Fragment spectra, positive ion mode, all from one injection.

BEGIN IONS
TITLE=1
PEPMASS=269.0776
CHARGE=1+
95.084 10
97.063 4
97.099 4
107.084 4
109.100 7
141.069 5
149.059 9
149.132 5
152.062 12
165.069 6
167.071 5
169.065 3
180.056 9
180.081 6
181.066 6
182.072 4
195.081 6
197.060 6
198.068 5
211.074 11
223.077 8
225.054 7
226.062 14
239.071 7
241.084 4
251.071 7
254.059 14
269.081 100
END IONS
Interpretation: Ion C16H13O4+, likely [M+H]+ of C16H12O4; structure open. Retention 631 s.
Fragment ions: m/z 269.081 precursor | m/z 251.071 C16H11O3+ | m/z 241.084 C15H13O3+ | m/z 239.071 C15H11O3+ | m/z 225.054 C14H9O3+ | m/z 223.077 C15H11O2+ | m/z 211.074 C14H11O2+ | m/z 197.060 C13H9O2+ | m/z 195.081 C14H11O+ | m/z 181.066 C13H9O+ | m/z 169.065 C12H9O+ | m/z 165.069 C13H9+ | m/z 149.059 C9H9O2+ | m/z 141.069 C11H9+

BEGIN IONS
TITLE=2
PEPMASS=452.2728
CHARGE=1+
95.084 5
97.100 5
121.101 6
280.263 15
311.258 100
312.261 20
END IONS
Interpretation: Lipid: LPE 16:1 (C21H42NO7P, [M+H]+). Retention 580 s.
Fragment ions: m/z 311.258 C19H35O3+ | m/z 280.263 C18H34NO+ | m/z 121.101 C9H13+ | m/z 97.100 C7H13+ | m/z 95.084 C7H11+

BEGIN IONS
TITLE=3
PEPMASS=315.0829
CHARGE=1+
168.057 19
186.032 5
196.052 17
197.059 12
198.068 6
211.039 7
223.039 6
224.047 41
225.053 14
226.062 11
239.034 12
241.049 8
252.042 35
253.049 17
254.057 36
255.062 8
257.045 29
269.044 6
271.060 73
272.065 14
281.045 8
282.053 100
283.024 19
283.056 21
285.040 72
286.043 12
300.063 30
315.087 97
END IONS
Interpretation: Ion C17H15O6+, likely [M+H]+ of C17H14O6; structure open. Retention 539 s.
Fragment ions: m/z 315.087 precursor | m/z 285.040 C15H9O6+ | m/z 281.045 C16H9O5+ | m/z 271.060 C15H11O5+ | m/z 269.044 C15H9O5+ | m/z 257.045 C14H9O5+ | m/z 253.049 C15H9O4+ | m/z 241.049 C14H9O4+ | m/z 211.039 C13H7O3+ | m/z 197.059 C13H9O2+

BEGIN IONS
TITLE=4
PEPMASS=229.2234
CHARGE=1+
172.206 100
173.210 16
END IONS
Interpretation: Ion C13H29N2O+, likely [M+H]+ of C13H28N2O; structure open. Retention 585 s.
Possible structures for C13H28N2O [M+H]+ (probability): 2-amino-N-undecylacetamide, CCCCCCCCCCCNC(=O)CN 49% | other 51%
Fragment ions: m/z 172.206 C11H26N+

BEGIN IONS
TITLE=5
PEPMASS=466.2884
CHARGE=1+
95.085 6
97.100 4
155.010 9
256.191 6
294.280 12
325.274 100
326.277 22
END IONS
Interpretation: Level 3: LPE 17:1 | C22H44NO7P | [M+H]+. Retention 616 s.
Fragment ions: m/z 325.274 C20H37O3+ | m/z 294.280 C19H36NO+ | m/z 256.191 C14H26NO3+ | m/z 97.100 C7H13+ | m/z 95.085 C7H11+

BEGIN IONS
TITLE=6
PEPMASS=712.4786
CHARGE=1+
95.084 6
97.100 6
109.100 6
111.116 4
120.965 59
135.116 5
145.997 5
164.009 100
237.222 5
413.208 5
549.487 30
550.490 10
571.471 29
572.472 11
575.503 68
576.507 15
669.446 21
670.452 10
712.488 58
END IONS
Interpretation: Ion C37H72NNaO8P+, likely [M+Na]+ of C37H72NO8P; structure open. Likely class: Glycerophospholipids. Retention 887 s.
Fragment ions: m/z 712.488 precursor | m/z 669.446 C35H67NaO8P+ | m/z 575.503 C35H68NaO4+ | m/z 571.471 C35H64NaO4+ | m/z 237.222 C16H29O+ | m/z 145.997 C2H6NNaO3P+ | m/z 135.116 C10H15+ | m/z 111.116 C8H15+ | m/z 97.100 C7H13+

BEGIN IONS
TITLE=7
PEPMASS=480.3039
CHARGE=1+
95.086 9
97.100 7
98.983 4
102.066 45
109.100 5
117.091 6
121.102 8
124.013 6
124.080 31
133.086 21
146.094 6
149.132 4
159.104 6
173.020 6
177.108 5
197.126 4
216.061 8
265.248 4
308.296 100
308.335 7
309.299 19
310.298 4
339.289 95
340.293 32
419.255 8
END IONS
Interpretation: Fragments are those of a lysophosphatidylethanolamine. Mass fits LPE 18:1, C23H46NO7P, as [M+H]+. Double-bond position and branching are not determined. Retention 656 s.
Fragment ions: m/z 419.255 C21H40O6P+ | m/z 339.289 C21H39O3+ | m/z 308.296 C20H38NO+ | m/z 265.248 C18H33O+ | m/z 216.061 C5H15NO6P+ | m/z 149.132 C11H17+ | m/z 146.094 C10H12N+ | m/z 133.086 C6H13O3+ | m/z 124.013 C2H7NO3P+ | m/z 117.091 C6H13O2+ | m/z 109.100 C8H13+ | m/z 98.983 H4O4P+ | m/z 97.100 C7H13+ | m/z 95.086 C7H11+

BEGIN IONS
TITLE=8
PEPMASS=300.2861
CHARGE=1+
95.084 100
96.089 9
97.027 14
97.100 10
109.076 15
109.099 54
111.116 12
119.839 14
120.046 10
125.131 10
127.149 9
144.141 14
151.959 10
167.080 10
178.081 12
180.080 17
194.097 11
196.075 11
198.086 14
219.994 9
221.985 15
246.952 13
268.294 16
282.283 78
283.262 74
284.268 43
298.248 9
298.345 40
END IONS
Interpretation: The ion is C18H38NO2+. Retention 720 s.
Fragment ions: m/z 283.262 C18H35O2+ | m/z 125.131 C9H17+ | m/z 111.116 C8H15+ | m/z 109.099 C8H13+ | m/z 97.100 C7H13+ | m/z 95.084 C7H11+

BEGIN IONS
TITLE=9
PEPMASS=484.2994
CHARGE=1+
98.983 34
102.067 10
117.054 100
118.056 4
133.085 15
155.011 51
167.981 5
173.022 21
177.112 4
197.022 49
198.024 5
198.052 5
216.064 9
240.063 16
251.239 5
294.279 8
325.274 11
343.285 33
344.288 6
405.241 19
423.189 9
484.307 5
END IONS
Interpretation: The ion is C22H47NO8P+. Likely class: Glycerophospholipids. Retention 598 s.
Fragment ions: m/z 343.285 C20H39O4+ | m/z 325.274 C20H37O3+ | m/z 294.279 C19H36NO+ | m/z 177.112 C8H17O4+ | m/z 133.085 C6H13O3+ | m/z 117.054 C5H9O3+ | m/z 98.983 H4O4P+

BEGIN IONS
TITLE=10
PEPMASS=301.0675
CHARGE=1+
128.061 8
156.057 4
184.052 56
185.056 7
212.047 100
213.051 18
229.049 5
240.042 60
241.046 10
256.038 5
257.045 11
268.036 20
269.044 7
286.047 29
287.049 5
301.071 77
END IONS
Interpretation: The ion is C16H13O6+. Retention 548 s.
Fragment ions: m/z 301.071 precursor | m/z 269.044 C15H9O5+ | m/z 257.045 C14H9O5+ | m/z 229.049 C13H9O4+

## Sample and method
Sample origin: Photorhabdus or Xenorhabdus
Mass spectrometer: impact
Preparation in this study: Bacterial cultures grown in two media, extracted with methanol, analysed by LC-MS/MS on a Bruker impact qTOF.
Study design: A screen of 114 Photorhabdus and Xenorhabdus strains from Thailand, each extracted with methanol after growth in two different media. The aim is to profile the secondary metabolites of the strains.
Method: Bruker impact qTOF LC-MS/MS
Material: bacterial culture extract
Extract: methanol
Project: PhotoXeno Thai screen
